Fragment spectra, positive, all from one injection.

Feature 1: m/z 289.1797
strong (>30%): 289.1796 [C18H25O3+ precursor] 231.1380 [C15H19O2+ loss of C3H6O] 175.0754 [C11H11O2+ loss of C7H14O]
medium (5-30%): 271.1693 [C18H23O2+ loss of H2O] 229.1587 [C16H21O+ loss of C2H4O2] 229.1226 [C15H17O2+ loss of C3H8O] 215.1076 [C14H15O2+ loss of C4H10O] 205.1224 [C13H17O2+ loss of C5H8O] 187.1115 [C13H15O+ loss of C5H10O2] 173.0963 [C12H13O+ loss of C6H12O2] 171.1167 [C13H15+ loss of C5H10O3] 161.1326 [C12H17+ loss of C6H8O3] 151.0754 [C9H11O2+ loss of C9H14O] 145.1011 [C11H13+ loss of C7H12O3] 137.0961 [C9H13O+ loss of C9H12O2] 123.0804 [C8H11O+ loss of C10H14O2] 119.0858 [C9H11+ loss of C9H14O3] 95.0855 [C7H11+ loss of C11H14O3]
Interpretation: Ion formula C18H25O3+; adduct and structure open. Confidence 1.00. Elutes at 566 s.

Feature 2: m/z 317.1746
strong (>30%): 317.1743 [C19H25O4+ precursor] 249.1849 243.1384 [C16H19O2+ loss of C3H6O2] 221.1900 203.1794 [C15H23+ loss of C4H2O4]
medium (5-30%): 299.2003 299.1639 [C19H23O3+ loss of H2O] 285.1487 [C18H21O3+ loss of CH4O] 257.1536 [C17H21O2+ loss of C2H4O2] 137.0595 [C8H9O2+ loss of C11H16O2] 133.1012 [C10H13+ loss of C9H12O4] 123.1166 [C9H15+ loss of C10H10O4] 121.1012 [C9H13+ loss of C10H12O4] 119.0855 [C9H11+ loss of C10H14O4] 109.1011 [C8H13+] 107.0855 [C8H11+] 95.0855 [C7H11+] 81.0700 [C6H9+]
Interpretation: Ion formula C19H25O4+; adduct and structure open. Confidence 1.00. Elutes at 586 s.

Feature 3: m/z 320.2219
strong (>30%): 219.1380 [C14H19O2+ loss of C5H11NO]
medium (5-30%): 303.1951 [C19H27O3+ loss of NH3] 236.1644 [C14H22NO2+ loss of C5H8O] 205.1223 [C13H17O2+ loss of C6H13NO] 201.1273 [C14H17O+ loss of C5H13NO2] 183.1167 95.0491 [C6H7O+]
weak (<5%): 320.2224 [C19H30NO3+ precursor] 179.1065 159.1167 85.0649
Interpretation: Ion formula C19H30NO3+; adduct and structure open. Confidence 0.99. Elutes at 562 s.

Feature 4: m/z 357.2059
strong (>30%): 357.2054 [C22H29O4+ precursor] 189.1272 [C13H17O+ loss of C9H12O3] 151.0754 [C9H11O2+]
medium (5-30%): 339.1958 [C22H27O3+ loss of H2O] 311.1990 283.1323 [C18H19O3+ loss of C4H10O] 255.1381 [C17H19O2+ loss of C5H10O2] 207.1376 [C13H19O2+ loss of C9H10O2] 190.1352 175.1116 [C12H15O+ loss of C10H14O3] 133.1013 [C10H13+] 123.0804 [C8H11O+] 121.0650 [C8H9O+] 107.0856 [C8H11+] 95.0856 [C7H11+]
weak (<5%): 325.2123 105.0700 [C8H9+] 81.0700 [C6H9+]
Interpretation: Ion formula C22H29O4+; adduct and structure open. Confidence 1.00. Elutes at 582 s.

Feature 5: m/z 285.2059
strong (>30%): 253.0995 239.2006 [C15H27O2+ loss of CH2O2] 127.1117 [C8H15O+ loss of C8H14O3] 109.1013 [C8H13+ loss of C8H16O4] 95.0855 [C7H11+ loss of C9H18O4]
medium (5-30%): 267.1965 241.0685 240.2322 221.1894 [C15H25O+ loss of CH2O2 + H2O] 203.1792 [C15H23+ loss of CH6O4] 189.1273 [C13H17O+ loss of C3H12O3] 163.0755 147.0803 [C10H11O+ loss of C6H18O3] 141.0549 [C7H9O3+ loss of C9H20O] 133.1012 [C10H13+ loss of C6H16O4] 119.0855 [C9H11+ loss of C7H18O4] 85.1012 [C6H13+] 81.0700 [C6H9+]
Interpretation: Ion formula C16H29O4+; adduct and structure open. Confidence 1.00. Elutes at 585 s.

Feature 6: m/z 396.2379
strong (>30%): 379.2144 361.2013 [C21H29O5+ loss of H2O + NH3] 347.1855 [C20H27O5+ loss of CH7NO] 347.1483 343.1899 [C21H27O4+ loss of 2 H2O + NH3] 333.2062 [C20H29O4+ loss of CH5NO2] 329.1749 [C20H25O4+ loss of CH9NO2] 301.1798 [C19H25O3+ loss of C2H9NO3] 283.1689 [C19H23O2+ loss of C2H11NO4] 279.1222 [C15H19O5+ loss of C6H15NO] 273.1848 [C18H25O2+ loss of C3H9NO4] 133.1010 [C10H13+] 119.0855 [C9H11+] 109.1013 [C8H13+] 109.0649 [C7H9O+] 107.0856 [C8H11+] 95.0492 [C6H7O+] 93.0698 [C7H9+]
Interpretation: Likely formula C21H30O6 ([M+NH4]+, ion C21H34NO6+). Confidence 0.94. Elutes at 555 s.

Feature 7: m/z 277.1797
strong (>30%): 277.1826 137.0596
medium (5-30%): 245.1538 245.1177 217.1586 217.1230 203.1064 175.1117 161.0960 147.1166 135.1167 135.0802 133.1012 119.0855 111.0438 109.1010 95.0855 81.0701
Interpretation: Not annotated. Elutes at 589 s.

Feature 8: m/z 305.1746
strong (>30%): 305.1747 [C18H25O4+ precursor]
medium (5-30%): 287.1646 [C18H23O3+ loss of H2O] 249.1120 [C14H17O4+ loss of C4H8] 245.1536 [C16H21O2+ loss of C2H4O2] 231.1015 [C14H15O3+ loss of C4H10O] 227.1430 [C16H19O+ loss of C2H6O3] 203.1065 [C13H15O2+ loss of C5H10O2] 199.1480 [C15H19+ loss of C3H6O4] 189.0909 [C12H13O2+ loss of C6H12O2] 161.0961 [C11H13O+ loss of C7H12O3] 159.1168 [C12H15+ loss of C6H10O4] 151.0754 [C9H11O2+ loss of C9H14O2]
weak (<5%): 217.1225 [C14H17O2+ loss of C4H8O2] 199.1691 189.1270 [C13H17O+ loss of C5H8O3] 171.1170 [C13H15+ loss of C5H10O4] 157.1013 [C12H13+ loss of C6H12O4] 147.0804 [C10H11O+ loss of C8H14O3]
Interpretation: Ion formula C18H25O4+; adduct and structure open. Confidence 1.00. Elutes at 559 s.

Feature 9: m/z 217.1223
strong (>30%): 217.1224 [C14H17O2+ precursor] 97.0285 [C5H5O2+ loss of C9H12]
medium (5-30%): 188.0832 [C12H12O2+•] 187.0753 [C12H11O2+ loss of C2H6] 174.0675 [C11H10O2+•] 173.0597 [C11H9O2+ loss of C3H8] 133.1012 [C10H13+ loss of C4H4O2] 123.0440 [C7H7O2+ loss of C7H10] 105.0699 [C8H9+ loss of C6H8O2]
weak (<5%): 175.0753 [C11H11O2+ loss of C3H6] 147.1167 [C11H15+ loss of C3H2O2] 147.0440 [C9H7O2+ loss of C5H10] 129.0698 [C10H9+ loss of C4H8O2] 119.0856 [C9H11+ loss of C5H6O2] 117.0699 [C9H9+ loss of C5H8O2] 107.0855 [C8H11+ loss of C6H6O2] 91.0542 [C7H7+ loss of C7H10O2] 79.0544 [C6H7+ loss of C8H10O2]
Interpretation: Ion formula C14H17O2+; adduct and structure open. Confidence 1.00. Elutes at 575 s.

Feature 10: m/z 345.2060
strong (>30%): 345.2055 [C21H29O4+ precursor] 165.0911 [C10H13O2+ loss of C11H16O2]
medium (5-30%): 327.1959 [C21H27O3+ loss of H2O] 327.1583 313.1800 [C20H25O3+ loss of CH4O] 285.1487 [C18H21O3+ loss of C3H8O] 229.1221 [C15H17O2+ loss of C6H12O2] 189.0909 [C12H13O2+ loss of C9H16O2] 187.1119 [C13H15O+ loss of C8H14O3] 161.0962 [C11H13O+ loss of C10H16O3] 147.0806 [C10H11O+ loss of C11H18O3] 127.0752 [C7H11O2+] 125.0961 [C8H13O+] 109.1011 [C8H13+] 109.0648 [C7H9O+] 107.0856 [C8H11+] 105.0699 [C8H9+] 95.0492 [C6H7O+]
Interpretation: Ion formula C21H29O4+; adduct and structure open. Confidence 1.00. Elutes at 557 s.

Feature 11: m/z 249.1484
strong (>30%): 249.1484 [C15H21O3+ precursor] 217.1223 [C14H17O2+ loss of CH4O] 189.1273 [C13H17O+ loss of C2H4O2] 175.0754 [C11H11O2+ loss of C4H10O] 171.1168 [C13H15+ loss of C2H6O3]
medium (5-30%): 221.1535 [C14H21O2+ loss of CO] 217.1581 217.0861 189.0910 [C12H13O2+ loss of C3H8O] 175.1111 [C12H15O+ loss of C3H6O2] 161.1325 [C12H17+ loss of C3H4O3] 161.0961 [C11H13O+ loss of C4H8O2] 147.0804 [C10H11O+ loss of C5H10O2] 145.1011 [C11H13+ loss of C4H8O3] 143.0856 [C11H11+ loss of C4H10O3] 131.0855 [C10H11+ loss of C5H10O3] 129.0699 [C10H9+ loss of C5H12O3] 119.0854 [C9H11+ loss of C6H10O3]
Interpretation: Ion formula C15H21O3+; adduct and structure open. Confidence 1.00. Elutes at 569 s.

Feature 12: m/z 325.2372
strong (>30%): 223.2056 [C15H27O+ loss of C4H6O3] 155.1066 [C9H15O2+ loss of C10H18O2] 141.1273 [C9H17O+ loss of C10H16O3]
medium (5-30%): 325.2365 [C19H33O4+ precursor] 251.2004 [C16H27O2+ loss of C3H6O2] 135.1167 [C10H15+ loss of C9H18O4] 123.1168 [C9H15+] 121.1012 [C9H13+] 113.0961 [C7H13O+] 109.1012 [C8H13+] 95.0855 [C7H11+] 93.0699 [C7H9+] 85.1013 [C6H13+] 81.0700 [C6H9+]
weak (<5%): 205.1950 139.1117 107.0856 [C8H11+] 83.0856 [C6H11+]
Interpretation: Ion formula probably C19H33O4+. Confidence 0.88. Elutes at 576 s.

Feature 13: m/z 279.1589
strong (>30%): 205.1223 [C13H17O2+ loss of C3H6O2]
medium (5-30%): 265.1434 [C15H21O4+ loss of CH2] 261.1485 [C16H21O3+ loss of H2O] 247.1330 [C15H19O3+ loss of CH4O] 233.1536 [C15H21O2+ loss of CH2O2] 229.1223 [C15H17O2+ loss of CH6O2] 219.1375 [C14H19O2+ loss of C2H4O2] 219.1021 [C13H15O3+ loss of C3H8O] 163.0753 [C10H11O2+ loss of C6H12O2]
weak (<5%): 279.1578 [C16H23O4+ precursor] 201.1272 191.1063 [C12H15O2+ loss of C4H8O2] 149.0599 149.0232 137.0597 [C8H9O2+ loss of C8H14O2] 135.0804 [C9H11O+ loss of C7H12O3]
Interpretation: Likely formula C16H22O4 ([M+H]+, ion C16H23O4+). Confidence 0.86. Elutes at 588 s.

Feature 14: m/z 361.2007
strong (>30%): 361.2001 [C21H29O5+ precursor] 343.1900 [C21H27O4+ loss of H2O] 329.1746 [C20H25O4+ loss of CH4O] 283.1693 [C19H23O2+ loss of C2H6O3]
medium (5-30%): 311.1640 [C20H23O3+ loss of CH6O2] 301.1792 [C19H25O3+ loss of C2H4O2] 161.0959 [C11H13O+] 159.0805 [C11H11O+] 149.0959 [C10H13O+] 147.0806 [C10H11O+] 145.1013 [C11H13+] 123.0804 [C8H11O+] 119.0856 [C9H11+] 109.1011 [C8H13+] 109.0648 [C7H9O+] 107.0855 [C8H11+] 95.0854 [C7H11+] 81.0700 [C6H9+]
Interpretation: Ion formula C21H29O5+; adduct and structure open. Confidence 1.00. Elutes at 558 s.

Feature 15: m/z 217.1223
strong (>30%): 217.1225 [C14H17O2+ precursor] 97.0285 [C5H5O2+ loss of C9H12]
medium (5-30%): 188.0832 [C12H12O2+•] 187.0753 [C12H11O2+ loss of C2H6] 174.0676 [C11H10O2+•] 173.0598 [C11H9O2+ loss of C3H8] 171.1169 [C13H15+ loss of CH2O2] 133.1012 [C10H13+ loss of C4H4O2] 123.0440 [C7H7O2+ loss of C7H10] 107.0855 [C8H11+ loss of C6H6O2] 105.0699 [C8H9+ loss of C6H8O2] 91.0542 [C7H7+ loss of C7H10O2] 79.0544 [C6H7+ loss of C8H10O2]
weak (<5%): 175.0753 [C11H11O2+ loss of C3H6] 147.1168 [C11H15+ loss of C3H2O2] 147.0441 [C9H7O2+ loss of C5H10] 143.0855 [C11H11+ loss of C3H6O2] 129.0698 [C10H9+ loss of C4H8O2]
Interpretation: Ion formula C14H17O2+; adduct and structure open. Confidence 1.00. Elutes at 563 s.

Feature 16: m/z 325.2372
strong (>30%): 223.2056 [C15H27O+ loss of C4H6O3] 155.1066 [C9H15O2+ loss of C10H18O2] 141.1273 [C9H17O+ loss of C10H16O3] 81.0701 [C6H9+]
medium (5-30%): 325.2383 [C19H33O4+ precursor] 251.2006 [C16H27O2+ loss of C3H6O2] 233.1902 [C16H25O+ loss of C3H8O3] 215.1795 [C16H23+ loss of C3H10O4] 135.1168 [C10H15+ loss of C9H18O4] 123.1168 [C9H15+] 121.1011 [C9H13+] 113.0960 [C7H13O+] 109.1012 [C8H13+] 107.0855 [C8H11+] 95.0855 [C7H11+] 93.0699 [C7H9+] 85.1013 [C6H13+] 79.0545 [C6H7+]
Interpretation: Ion formula C19H33O4+; adduct and structure open. Confidence 0.99. Elutes at 582 s.

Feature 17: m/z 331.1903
strong (>30%): 331.1899 [C20H27O4+ precursor]
medium (5-30%): 314.1819 313.1796 [C20H25O3+ loss of H2O] 299.1638 [C19H23O3+ loss of CH4O] 285.1843 [C19H25O2+ loss of CH2O2] 271.1711 257.1173 [C16H17O3+ loss of C4H10O] 229.1229 [C15H17O2+ loss of C5H10O2] 175.0753 [C11H11O2+ loss of C9H16O2] 175.0159 171.1168 [C13H15+ loss of C7H12O4] 151.0755 [C9H11O2+ loss of C11H16O2] 147.0802 [C10H11O+ loss of C10H16O3] 145.1009 [C11H13+ loss of C9H14O4] 123.0805 [C8H11O+] 119.0857 [C9H11+] 107.0856 [C8H11+] 95.0855 [C7H11+]
Interpretation: Ion formula C20H27O4+; adduct and structure open. Confidence 1.00. Elutes at 566 s.

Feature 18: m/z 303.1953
strong (>30%): 303.1953 [C19H27O3+ precursor]
medium (5-30%): 207.1378 [C13H19O2+ loss of C6H8O] 189.1272 [C13H17O+ loss of C6H10O2] 179.1065 [C11H15O2+ loss of C8H12O] 161.0960 [C11H13O+ loss of C8H14O2] 151.0753 [C9H11O2+ loss of C10H16O] 133.1011 [C10H13+ loss of C9H14O3] 123.0803 [C8H11O+ loss of C11H16O2] 95.0854 [C7H11+] 95.0491 [C6H7O+]
weak (<5%): 285.1844 [C19H25O2+ loss of H2O] 229.1222 [C15H17O2+ loss of C4H10O] 197.1170 [C11H17O3+ loss of C8H10] 159.1167 [C12H15+ loss of C7H12O3] 157.1011 [C12H13+ loss of C7H14O3] 135.1167 [C10H15+ loss of C9H12O3] 119.0854 [C9H11+ loss of C10H16O3] 107.0854 [C8H11+ loss of C11H16O3]
Interpretation: Ion formula C19H27O3+; adduct and structure open. Confidence 1.00. Elutes at 588 s.

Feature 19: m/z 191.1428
strong (>30%): 191.1429 [C13H19O+ precursor]
medium (5-30%): 173.1325 [C13H17+ loss of H2O] 149.0962 [C10H13O+ loss of C3H6] 145.1012 [C11H13+ loss of C2H6O] 135.1169 [C10H15+ loss of C3H4O] 135.0806 [C9H11O+ loss of C4H8] 133.1011 [C10H13+ loss of C3H6O] 131.0853 [C10H11+ loss of C3H8O] 121.1011 [C9H13+ loss of C4H6O] 107.0855 [C8H11+ loss of C5H8O] 105.9631 93.0698 [C7H9+ loss of C6H10O]
weak (<5%): 163.1116 [C11H15O+ loss of C2H4] 149.1325 [C11H17+ loss of C2H2O] 119.0854 [C9H11+ loss of C4H8O] 95.0854 [C7H11+ loss of C6H8O] 91.0541 [C7H7+ loss of C6H12O] 83.0492 [C5H7O+ loss of C8H12]
Interpretation: Ion formula C13H19O+; adduct and structure open. Confidence 1.00. Elutes at 570 s.

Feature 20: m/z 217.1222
strong (>30%): 217.1228 [C14H17O2+ precursor]
medium (5-30%): 199.1119 [C14H15O+ loss of H2O] 189.1275 [C13H17O+ loss of CO] 175.1118 [C12H15O+ loss of C2H2O] 171.1170 [C13H15+ loss of CH2O2] 161.0962 [C11H13O+ loss of C3H4O] 157.1012 [C12H13+ loss of C2H4O2] 155.0703 145.1012 [C11H13+ loss of C3H4O2] 143.0857 [C11H11+ loss of C3H6O2] 133.1010 [C10H13+ loss of C4H4O2] 129.0701 [C10H9+ loss of C4H8O2] 125.0599 [C7H9O2+ loss of C7H8] 119.0856 [C9H11+ loss of C5H6O2] 111.0443 [C6H7O2+ loss of C8H10] 105.0699 [C8H9+ loss of C6H8O2] 99.0441 [C5H7O2+ loss of C9H10] 97.0285 [C5H5O2+ loss of C9H12]
Interpretation: Ion formula C14H17O2+; adduct and structure open. Confidence 1.00. Elutes at 583 s.

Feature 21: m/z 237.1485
strong (>30%): 237.1484 [C14H21O3+ precursor] 219.1381 [C14H19O2+ loss of H2O] 177.1276 [C12H17O+ loss of C2H4O2] 173.1325 [C13H17+ loss of CH2O2 + H2O]
medium (5-30%): 205.1224 201.1273 [C14H17O+ loss of 2 H2O] 191.1428 [C13H19O+ loss of CH2O2] 165.0909 163.1118 [C11H15O+ loss of C3H6O2] 163.0750 [C10H11O2+ loss of C4H10O] 159.1171 [C12H15+ loss of C2H6O3] 149.1324 [C11H17+ loss of C3H4O3] 133.1012 [C10H13+ loss of C4H8O3] 121.1011 [C9H13+ loss of C5H8O3] 119.0855 [C9H11+ loss of C5H10O3] 107.0855 [C8H11+ loss of C6H10O3] 105.0698 [C8H9+ loss of C6H12O3] 93.0699 [C7H9+ loss of C7H12O3]
Interpretation: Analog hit: Damsin | C=C1C(=O)OC2C1CCC(C)C1CCC(=O)C12C | [M+H]+ | delta -12.0000 | -C. Formula C14H20O3, [M+H]+. The link is tentative. Elutes at 562 s.

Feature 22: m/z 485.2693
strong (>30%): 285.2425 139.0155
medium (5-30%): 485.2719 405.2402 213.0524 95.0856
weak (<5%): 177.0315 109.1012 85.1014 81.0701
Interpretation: Not annotated. Elutes at 570 s.

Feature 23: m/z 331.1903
strong (>30%): 331.1900 [C20H27O4+ precursor]
medium (5-30%): 313.1796 [C20H25O3+ loss of H2O] 285.1847 [C19H25O2+ loss of CH2O2] 275.1274 [C16H19O4+ loss of C4H8] 271.1690 [C18H23O2+ loss of C2H4O2] 257.1169 [C16H17O3+ loss of C4H10O] 253.1588 [C18H21O+ loss of C2H6O3] 229.1226 [C15H17O2+ loss of C5H10O2] 211.1115 [C15H15O+ loss of C5H12O3] 197.0965 [C14H13O+ loss of C6H14O3] 187.1119 [C13H15O+ loss of C7H12O3] 157.1012 [C12H13+ loss of C8H14O4] 151.0753 [C9H11O2+ loss of C11H16O2] 149.0597 [C9H9O2+ loss of C11H18O2] 119.0855 [C9H11+] 111.0441 [C6H7O2+] 107.0856 [C8H11+] 81.0701 [C6H9+]
Interpretation: Ion formula C20H27O4+; adduct and structure open. Confidence 1.00. Elutes at 559 s.

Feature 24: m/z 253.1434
strong (>30%): 179.1066 [C11H15O2+ loss of C3H6O2]
medium (5-30%): 253.1433 [C14H21O4+ precursor] 221.1171 [C13H17O3+ loss of CH4O] 137.0596 [C8H9O2+ loss of C6H12O2]
weak (<5%): 95.0491 [C6H7O+ loss of C8H14O3]
Interpretation: Likely formula C14H20O4 ([M+H]+, ion C14H21O4+). Confidence 0.90. Elutes at 569 s.

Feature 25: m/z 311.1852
strong (>30%): 279.1590 [C16H23O4+ loss of CH4O] 219.1380 [C14H19O2+ loss of C3H8O3]
medium (5-30%): 293.1757 [C17H25O4+ loss of H2O] 261.1840 261.1493 [C16H21O3+ loss of CH6O2] 251.1642 [C15H23O3+ loss of C2H4O2] 237.1110 233.1533 [C15H21O2+ loss of C2H6O3] 209.1167 [C12H17O3+ loss of C5H10O2] 207.1376 [C13H19O2+ loss of C4H8O3] 177.0909 [C11H13O2+ loss of C6H14O3] 149.0959 [C10H13O+ loss of C7H14O4] 135.0802 [C9H11O+ loss of C8H16O4] 133.1012 [C10H13+ loss of C7H14O5] 119.0852 [C9H11+ loss of C8H16O5] 107.0858 [C8H11+] 95.0855 [C7H11+] 85.0649 [C5H9O+]
Interpretation: Ion formula C17H27O5+; adduct and structure open. Confidence 1.00. Elutes at 554 s.

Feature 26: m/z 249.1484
strong (>30%): 249.1484 [C15H21O3+ precursor] 231.1379 [C15H19O2+ loss of H2O]
medium (5-30%): 203.1429 [C14H19O+ loss of CH2O2] 189.1273 [C13H17O+ loss of C2H4O2] 179.0703 [C10H11O3+ loss of C5H10] 171.1168 [C13H15+ loss of C2H6O3] 121.1012 [C9H13+ loss of C6H8O3] 85.0649 [C5H9O+ loss of C10H12O2]
weak (<5%): 217.1219 [C14H17O2+ loss of CH4O] 213.1274 [C15H17O+ loss of 2 H2O] 207.0572 193.0856 [C11H13O3+ loss of C4H8] 185.1322 [C14H17+ loss of CH2O2 + H2O] 175.0753 [C11H11O2+ loss of C4H10O] 135.1169 [C10H15+ loss of C5H6O3] 133.1012 [C10H13+ loss of C5H8O3] 119.0855 [C9H11+ loss of C6H10O3] 107.0855 [C8H11+ loss of C7H10O3]
Interpretation: Ion formula C15H21O3+; adduct and structure open. Confidence 1.00. Elutes at 581 s.

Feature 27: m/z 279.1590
strong (>30%): 219.1380 [C14H19O2+ loss of C2H4O2]
medium (5-30%): 279.1589 [C16H23O4+ precursor] 261.1486 [C16H21O3+ loss of H2O] 215.1431 [C15H19O+ loss of CH2O2 + H2O] 177.0909 [C11H13O2+ loss of C5H10O2] 163.0753 [C10H11O2+ loss of C6H12O2]
weak (<5%): 247.1334 233.1540 149.0234 [C8H5O3+ loss of C8H18O] 107.0855
Interpretation: Ion formula C16H23O4+; adduct and structure open. Confidence 1.00. Elutes at 577 s.

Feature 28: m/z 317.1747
strong (>30%): 317.1742 [C19H25O4+ precursor] 299.1640 [C19H23O3+ loss of H2O]
medium (5-30%): 299.2005 285.1486 [C18H21O3+ loss of CH4O] 271.1690 [C18H23O2+ loss of CH2O2] 257.1537 [C17H21O2+ loss of C2H4O2] 243.1373 [C16H19O2+ loss of C3H6O2] 239.1429 [C17H19O+ loss of C2H6O3] 173.0964 [C12H13O+ loss of C7H12O3] 161.0958 [C11H13O+ loss of C8H12O3] 149.0960 [C10H13O+ loss of C9H12O3] 145.1011 [C11H13+ loss of C8H12O4] 133.1008 [C10H13+ loss of C9H12O4] 121.1012 [C9H13+ loss of C10H12O4] 119.0854 [C9H11+ loss of C10H14O4] 109.0647 [C7H9O+] 107.0853 [C8H11+] 95.0855 [C7H11+]
Interpretation: Ion formula C19H25O4+; adduct and structure open. Confidence 0.99. Elutes at 555 s.

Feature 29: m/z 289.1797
strong (>30%): 289.1795 [C18H25O3+ precursor] 271.1690 [C18H23O2+ loss of H2O] 229.1584 [C16H21O+ loss of C2H4O2] 149.0961 [C10H13O+ loss of C8H12O2] 149.0598 [C9H9O2+ loss of C9H16O]
medium (5-30%): 231.1382 [C15H19O2+ loss of C3H6O] 229.1225 [C15H17O2+ loss of C3H8O] 215.1425 [C15H19O+ loss of C3H6O2] 215.1064 [C14H15O2+ loss of C4H10O] 213.1274 [C15H17O+ loss of C3H8O2] 189.1274 [C13H17O+ loss of C5H8O2] 187.1117 [C13H15O+ loss of C5H10O2] 183.1169 [C14H15+ loss of C4H10O3] 173.0964 [C12H13O+ loss of C6H12O2] 171.1165 [C13H15+ loss of C5H10O3] 165.0913 [C10H13O2+ loss of C8H12O] 161.0959 [C11H13O+ loss of C7H12O2] 93.0698 [C7H9+ loss of C11H16O3]
Interpretation: Ion formula C18H25O3+; adduct and structure open. Confidence 1.00. Elutes at 558 s.

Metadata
Source given for the study: Ocean Environmental Samples
Mass spectrometer: Q Exactive
This injection: method: Q Exactive LC-MS
Data set: 220420 PlumesBlooms EnvMetabOrbi
MassIVE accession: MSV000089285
